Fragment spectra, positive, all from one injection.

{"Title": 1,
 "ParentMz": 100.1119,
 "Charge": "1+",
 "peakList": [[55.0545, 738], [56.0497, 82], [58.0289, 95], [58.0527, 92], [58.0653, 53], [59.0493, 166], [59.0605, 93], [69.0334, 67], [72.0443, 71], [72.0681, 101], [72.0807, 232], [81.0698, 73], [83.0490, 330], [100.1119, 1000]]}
C6H14N+; most likely C6H13N as [M+H]+. No structure assigned. Observed at 0.2 min.
Peaks:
- 100.1119 = C6H14N+ (precursor)
- 72.0807 = C4H10N+ (C2H4 lost)
- 58.0653 = C3H8N+ (C3H6 lost)
- 56.0497 = C3H6N+ (C3H8 lost)
- 55.0545 = C4H7+ (C2H7N lost)

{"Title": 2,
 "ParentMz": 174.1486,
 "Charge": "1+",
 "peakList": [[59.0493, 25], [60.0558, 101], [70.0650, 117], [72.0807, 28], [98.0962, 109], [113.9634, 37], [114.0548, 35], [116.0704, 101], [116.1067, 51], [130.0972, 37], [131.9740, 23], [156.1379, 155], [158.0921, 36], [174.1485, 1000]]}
Composition C9H20NO2+; not identified further. Observed at 0.3 min.
Peaks:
- 174.1485 = C9H20NO2+ (precursor)
- 156.1379 = C9H18NO+ (H2O lost)
- 116.1067 = C6H14NO+ (C3H6O lost)
- 116.0704 = C5H10NO2+ (C4H10 lost)
- 98.0962 = C6H12N+ (C3H8O2 lost)
- 72.0807 = C4H10N+ (C5H10O2 lost)
- 70.0650 = C4H8N+ (C5H12O2 lost)
- 59.0493 = C3H7O+ (C6H13NO lost)

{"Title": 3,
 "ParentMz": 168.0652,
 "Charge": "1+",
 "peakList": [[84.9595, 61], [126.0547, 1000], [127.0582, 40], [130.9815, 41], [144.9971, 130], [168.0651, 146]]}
Composition C8H10NO3+; not identified further. Possibly formed in the source. Observed at 0.4 min.
Peaks:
- 168.0651 = C8H10NO3+ (precursor)
- 126.0547 = C6H8NO2+ (C2H2O lost)

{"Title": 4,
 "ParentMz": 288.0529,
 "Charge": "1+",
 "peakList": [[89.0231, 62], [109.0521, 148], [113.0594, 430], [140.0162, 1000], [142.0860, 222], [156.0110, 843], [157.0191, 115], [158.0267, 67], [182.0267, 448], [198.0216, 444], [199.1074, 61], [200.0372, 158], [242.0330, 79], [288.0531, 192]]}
C11H14NO6S+; most likely C11H13NO6S as [M+H]+. No structure assigned. Likely class: Benzene and substituted derivatives. Observed at 0.5 min.
Peaks:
- 288.0531 = C11H14NO6S+ (precursor)
- 200.0372 = C8H10NO3S+ (C3H4O3 lost)
- 198.0216 = C8H8NO3S+ (C3H6O3 lost)
- 182.0267 = C8H8NO2S+ (C3H6O4 lost)
- 158.0267 = C6H8NO2S+ (C5H6O4 lost)
- 157.0191 = C6H7NO2S+•
- 156.0110 = C6H6NO2S+ (C5H8O4 lost)
- 142.0860 = C7H12NO2+ (C4H2O4S lost)
- 140.0162 = C6H6NOS+ (C5H8O5 lost)
- 113.0594 = C6H9O2+ (C5H5NO4S lost)
- 109.0521 = C6H7NO+•
- 89.0231 = C3H5O3+ (C8H9NO3S lost)

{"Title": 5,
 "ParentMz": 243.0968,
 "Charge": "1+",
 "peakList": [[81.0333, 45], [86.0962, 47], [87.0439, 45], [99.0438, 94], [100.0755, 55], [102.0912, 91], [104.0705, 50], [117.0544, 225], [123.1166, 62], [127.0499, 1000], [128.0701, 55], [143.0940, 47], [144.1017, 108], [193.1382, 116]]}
C10H15N2O5+; most likely C10H14N2O5 as [M+H]+. No structure assigned. Observed at 0.5 min.
Peaks:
- 144.1017 = C7H14NO2+ (C3HNO3 lost)
- 128.0701 = C6H10NO2+ (C4H5NO3 lost)
- 127.0499 = C5H7N2O2+ (C5H8O3 lost)
- 123.1166 = C9H15+ (CN2O5 lost)
- 117.0544 = C5H9O3+ (C5H6N2O2 lost)
- 104.0705 = C4H10NO2+ (C6H5NO3 lost)
- 102.0912 = C5H12NO+ (C5H3NO4 lost)
- 100.0755 = C5H10NO+ (C5H5NO4 lost)
- 99.0438 = C5H7O2+ (C5H8N2O3 lost)
- 87.0439 = C4H7O2+ (C6H8N2O3 lost)
- 86.0962 = C5H12N+ (C5H3NO5 lost)
- 81.0333 = C5H5O+ (C5H10N2O4 lost)
Candidates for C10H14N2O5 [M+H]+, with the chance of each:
- Thymidine, Cc1cn(C2CC(O)C(CO)O2)c(=O)[nH]c1=O 0.14
- something else 0.86

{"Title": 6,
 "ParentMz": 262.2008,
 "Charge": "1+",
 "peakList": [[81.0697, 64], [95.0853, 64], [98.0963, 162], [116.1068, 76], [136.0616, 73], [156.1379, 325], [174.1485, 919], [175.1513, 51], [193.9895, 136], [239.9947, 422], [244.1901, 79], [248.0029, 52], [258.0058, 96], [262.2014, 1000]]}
Composition C13H28NO4+; not identified further. Observed at 0.5 min.
Peaks:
- 262.2014 = C13H28NO4+ (precursor)
- 244.1901 = C13H26NO3+ (H2O lost)
- 174.1485 = C9H20NO2+ (C4H8O2 lost)
- 156.1379 = C9H18NO+ (C4H10O3 lost)
- 116.1068 = C6H14NO+ (C7H14O3 lost)
- 98.0963 = C6H12N+ (C7H16O4 lost)
- 95.0853 = C7H11+ (C6H17NO4 lost)
- 81.0697 = C6H9+ (C7H19NO4 lost)

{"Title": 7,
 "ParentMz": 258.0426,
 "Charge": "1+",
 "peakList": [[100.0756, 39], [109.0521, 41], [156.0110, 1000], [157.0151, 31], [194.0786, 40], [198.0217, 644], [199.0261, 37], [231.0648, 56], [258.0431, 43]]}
C10H12NO5S+; most likely C10H11NO5S as [M+H]+. No structure assigned. Likely class: Benzene and substituted derivatives. Observed at 0.5 min.
Peaks:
- 258.0431 = C10H12NO5S+ (precursor)
- 198.0217 = C8H8NO3S+ (C2H4O2 lost)
- 156.0110 = C6H6NO2S+ (C4H6O3 lost)

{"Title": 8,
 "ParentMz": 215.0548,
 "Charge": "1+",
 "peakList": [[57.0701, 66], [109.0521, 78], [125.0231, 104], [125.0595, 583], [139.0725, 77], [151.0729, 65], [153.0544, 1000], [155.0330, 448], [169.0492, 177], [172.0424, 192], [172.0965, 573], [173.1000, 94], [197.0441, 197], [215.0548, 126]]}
C9H11O6+; most likely C9H10O6 as [M+H]+. No structure assigned. Observed at 0.8 min.
Peaks:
- 215.0548 = C9H11O6+ (precursor)
- 197.0441 = C9H9O5+ (H2O lost)
- 169.0492 = C8H9O4+ (CH2O2 lost)
- 155.0330 = C7H7O4+ (C2H4O2 lost)
- 153.0544 = C8H9O3+ (CH2O3 lost)
- 125.0595 = C7H9O2+ (C2H2O4 lost)
- 125.0231 = C6H5O3+ (C3H6O3 lost)
Candidates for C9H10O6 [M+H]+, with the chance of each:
- COc1cc(C(O)CC(=O)O)oc(=O)c1 (in silico) 0.09
- 3-hydroxy-3-(5-methoxycarbonylfuran-2-yl)propanoic acid, COC(=O)c1ccc(C(O)CC(=O)O)o1 0.04
- something else 0.87

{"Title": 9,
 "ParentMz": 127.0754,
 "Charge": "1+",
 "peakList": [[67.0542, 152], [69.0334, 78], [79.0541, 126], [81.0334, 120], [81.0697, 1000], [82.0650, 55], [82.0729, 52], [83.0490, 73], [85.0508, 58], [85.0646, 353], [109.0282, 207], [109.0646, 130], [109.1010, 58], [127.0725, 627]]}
Unknown. Observed at 1.3 min.

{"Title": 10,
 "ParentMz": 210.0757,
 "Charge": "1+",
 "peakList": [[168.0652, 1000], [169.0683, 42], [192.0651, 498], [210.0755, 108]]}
C10H12NO4+; most likely C10H11NO4 as [M+H]+. No structure assigned. Observed at 1.6 min.
Peaks:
- 210.0755 = C10H12NO4+ (precursor)
- 192.0651 = C10H10NO3+ (H2O lost)
- 168.0652 = C8H10NO3+ (C2H2O lost)

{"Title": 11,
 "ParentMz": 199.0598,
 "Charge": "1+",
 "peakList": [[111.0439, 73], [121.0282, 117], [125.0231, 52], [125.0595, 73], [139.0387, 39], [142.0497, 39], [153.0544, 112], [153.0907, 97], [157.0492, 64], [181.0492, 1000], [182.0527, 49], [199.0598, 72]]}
C9H11O5+; most likely C9H10O5 as [M+H]+. No structure assigned. Observed at 1.9 min.
Peaks:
- 199.0598 = C9H11O5+ (precursor)
- 181.0492 = C9H9O4+ (H2O lost)
- 157.0492 = C7H9O4+ (C2H2O lost)
- 153.0544 = C8H9O3+ (CH2O2 lost)
- 125.0595 = C7H9O2+ (C2H2O3 lost)
- 125.0231 = C6H5O3+ (C3H6O2 lost)
- 121.0282 = C7H5O2+ (C2H6O3 lost)
- 111.0439 = C6H7O2+ (C3H4O3 lost)

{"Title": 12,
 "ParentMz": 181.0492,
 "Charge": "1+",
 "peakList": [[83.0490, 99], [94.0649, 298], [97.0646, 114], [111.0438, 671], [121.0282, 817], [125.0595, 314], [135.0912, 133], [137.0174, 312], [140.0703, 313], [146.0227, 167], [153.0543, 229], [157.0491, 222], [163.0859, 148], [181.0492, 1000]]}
Composition C9H9O4+; not identified further. Observed at 1.9 min.
Peaks:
- 181.0492 = C9H9O4+ (precursor)
- 153.0543 = C8H9O3+ (CO lost)
- 125.0595 = C7H9O2+ (C2O2 lost)
- 121.0282 = C7H5O2+ (C2H4O2 lost)
- 111.0438 = C6H7O2+ (C3H2O2 lost)
- 97.0646 = C6H9O+ (C3O3 lost)
- 83.0490 = C5H7O+ (C4H2O3 lost)

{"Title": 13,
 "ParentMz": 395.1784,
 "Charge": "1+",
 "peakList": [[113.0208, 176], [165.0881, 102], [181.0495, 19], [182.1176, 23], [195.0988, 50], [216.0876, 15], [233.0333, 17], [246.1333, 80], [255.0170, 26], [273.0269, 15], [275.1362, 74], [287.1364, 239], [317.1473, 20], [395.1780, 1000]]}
Composition C17H28N2NaO7+; not identified further. This ion alone may not settle the call. Observed at 2.1 min.
Peaks:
- 395.1780 = C17H28N2NaO7+ (precursor)
- 317.1473 = C15H22N2NaO4+ (C2H6O3 lost)
- 287.1364 = C14H20N2NaO3+ (C3H8O4 lost)
- 275.1362 = C13H20N2NaO3+ (C4H8O4 lost)
- 246.1333 = C11H20NO5+ (C6H8NNaO2 lost)
- 195.0988 = C9H16NaO3+
- 182.1176 = C10H16NO2+
- 181.0495 = C9H9O4+
- 165.0881 = C8H14NaO2+
- 113.0208 = C3H6NaO3+

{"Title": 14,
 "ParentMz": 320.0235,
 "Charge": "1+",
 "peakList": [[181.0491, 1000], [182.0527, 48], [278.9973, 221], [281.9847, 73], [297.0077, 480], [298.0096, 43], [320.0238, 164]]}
Not annotated. Observed at 2.3 min.

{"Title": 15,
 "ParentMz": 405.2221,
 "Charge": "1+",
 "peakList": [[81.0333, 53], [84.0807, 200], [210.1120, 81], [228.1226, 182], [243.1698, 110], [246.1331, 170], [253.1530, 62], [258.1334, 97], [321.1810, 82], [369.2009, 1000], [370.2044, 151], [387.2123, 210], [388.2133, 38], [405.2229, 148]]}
C18H33N2O8+; most likely C18H32N2O8 as [M+H]+. No structure assigned. Likely class: Carboxylic acids and derivatives. Observed at 2.4 min.
Peaks:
- 405.2229 = C18H33N2O8+ (precursor)
- 387.2123 = C18H31N2O7+ (H2O lost)
- 369.2009 = C18H29N2O6+ (2 H2O lost)
- 321.1810 = C17H25N2O4+ (CH8O4 lost)
- 258.1334 = C12H20NO5+ (C6H13NO3 lost)
- 246.1331 = C11H20NO5+ (C7H13NO3 lost)
- 243.1698 = C12H23N2O3+ (C6H10O5 lost)
- 228.1226 = C11H18NO4+ (C7H15NO4 lost)
- 210.1120 = C11H16NO3+ (C7H17NO5 lost)
- 84.0807 = C5H10N+
- 81.0333 = C5H5O+

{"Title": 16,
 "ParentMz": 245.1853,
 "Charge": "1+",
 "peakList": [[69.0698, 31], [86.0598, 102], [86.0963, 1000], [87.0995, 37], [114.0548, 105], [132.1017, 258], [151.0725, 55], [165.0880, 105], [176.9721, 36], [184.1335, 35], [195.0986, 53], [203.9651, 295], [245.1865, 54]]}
C12H25N2O3+; most likely C12H24N2O3 as [M+H]+. No structure assigned. Likely class: Carboxylic acids and derivatives. Observed at 2.4 min.
Peaks:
- 245.1865 = C12H25N2O3+ (precursor)
- 132.1017 = C6H14NO2+ (C6H11NO lost)
- 114.0548 = C5H8NO2+ (C7H17NO lost)
- 86.0963 = C5H12N+ (C7H13NO3 lost)
- 86.0598 = C4H8NO+ (C8H17NO2 lost)
Candidates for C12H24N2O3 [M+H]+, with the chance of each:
- Leucylleucine, CC(C)CC(N)C(=O)NC(CC(C)C)C(=O)O 0.14
- H-Leu-Ile-OH, CCC(C)C(NC(=O)C(N)CC(C)C)C(=O)O 0.03
- something else 0.83

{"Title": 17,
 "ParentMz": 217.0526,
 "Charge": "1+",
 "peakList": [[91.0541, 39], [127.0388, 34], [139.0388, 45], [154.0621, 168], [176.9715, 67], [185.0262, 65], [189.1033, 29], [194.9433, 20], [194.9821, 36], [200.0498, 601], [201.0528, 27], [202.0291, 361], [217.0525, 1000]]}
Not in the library, but it fragments like Methiocarb-sulfoxide phenol (Cc1cc(O)cc(C)c1S(C)=O) offset by +31.9898 = +O2. Formula C9H12O4S, [M+H]+. Reads as two more oxygens. The formula is firmer than the structure. Observed at 2.5 min.
Peaks:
- 217.0525 = C9H13O4S+ (precursor)
- 202.0291 = C8H10O4S+•
- 200.0498 = C9H12O3S+•
- 185.0262 = C8H9O3S+ (CH4O lost)
- 154.0621 = C8H10O3+•
- 139.0388 = C7H7O3+ (C2H6OS lost)
- 127.0388 = C6H7O3+ (C3H6OS lost)
- 91.0541 = C7H7+ (C2H6O4S lost)

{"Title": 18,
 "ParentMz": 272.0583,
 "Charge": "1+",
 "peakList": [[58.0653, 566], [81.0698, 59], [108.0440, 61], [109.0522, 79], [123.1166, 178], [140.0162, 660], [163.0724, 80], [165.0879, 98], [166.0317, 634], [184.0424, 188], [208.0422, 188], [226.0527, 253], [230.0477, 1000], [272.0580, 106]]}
C11H14NO5S+; most likely C11H13NO5S as [M+H]+. No structure assigned. Observed at 2.5 min.
Peaks:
- 272.0580 = C11H14NO5S+ (precursor)
- 230.0477 = C9H12NO4S+ (C2H2O lost)
- 226.0527 = C10H12NO3S+ (CH2O2 lost)
- 208.0422 = C10H10NO2S+ (CH2O2 + H2O lost)
- 184.0424 = C8H10NO2S+ (C3H4O3 lost)
- 166.0317 = C8H8NOS+ (C3H6O4 lost)
- 140.0162 = C6H6NOS+ (C5H8O4 lost)
- 108.0440 = C6H6NO+ (C5H8O4S lost)
- 81.0698 = C6H9+ (C5H5NO5S lost)
- 58.0653 = C3H8N+

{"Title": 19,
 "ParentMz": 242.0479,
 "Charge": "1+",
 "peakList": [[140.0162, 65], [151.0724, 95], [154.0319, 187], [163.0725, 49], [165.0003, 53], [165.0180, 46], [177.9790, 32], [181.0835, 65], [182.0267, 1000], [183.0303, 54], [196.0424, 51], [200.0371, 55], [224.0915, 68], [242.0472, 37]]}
C10H12NO4S+; most likely C10H11NO4S as [M+H]+. No structure assigned. Observed at 2.5 min.
Peaks:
- 242.0472 = C10H12NO4S+ (precursor)
- 200.0371 = C8H10NO3S+ (C2H2O lost)
- 196.0424 = C9H10NO2S+ (CH2O2 lost)
- 182.0267 = C8H8NO2S+ (C2H4O2 lost)
- 165.0180 = C8H5O4+ (C2H7NS lost)
- 165.0003 = C8H5O2S+ (C2H7NO2 lost)
- 154.0319 = C7H8NOS+ (C3H4O3 lost)
- 140.0162 = C6H6NOS+ (C4H6O3 lost)
Candidates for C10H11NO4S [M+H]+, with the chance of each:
- 2-(5-acetamido-2-hydroxyphenyl)sulfanylacetic acid, CC(=O)Nc1ccc(O)c(SCC(=O)O)c1 0.15
- CC(=O)Nc1cc(SCC(=O)O)ccc1O (in silico) 0.09
- something else 0.76

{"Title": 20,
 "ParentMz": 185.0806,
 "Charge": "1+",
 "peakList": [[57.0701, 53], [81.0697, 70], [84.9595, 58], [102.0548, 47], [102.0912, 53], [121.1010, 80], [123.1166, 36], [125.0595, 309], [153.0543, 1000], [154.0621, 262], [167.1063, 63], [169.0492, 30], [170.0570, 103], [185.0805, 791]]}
Level 3: C9H12O4 | [M+H]+ | 3,4,5-Trimethoxyphenol or isomer | COc1c(OC)cc(O)cc1OC. Class: Benzenoids / Phenols. Observed at 2.8 min.
Peaks:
- 185.0805 = C9H13O4+ (precursor)
- 170.0570 = C8H10O4+•
- 154.0621 = C8H10O3+•
- 153.0543 = C8H9O3+ (CH4O lost)
- 125.0595 = C7H9O2+ (C2H4O2 lost)

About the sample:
Source: Alternaria
MS platform: Q Exactive
Sample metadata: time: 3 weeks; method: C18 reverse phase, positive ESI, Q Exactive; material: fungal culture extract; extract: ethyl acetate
Study: Chemical and Genetic Fungal Diversity
Tags: LCMS, ALTERNARIA
Repository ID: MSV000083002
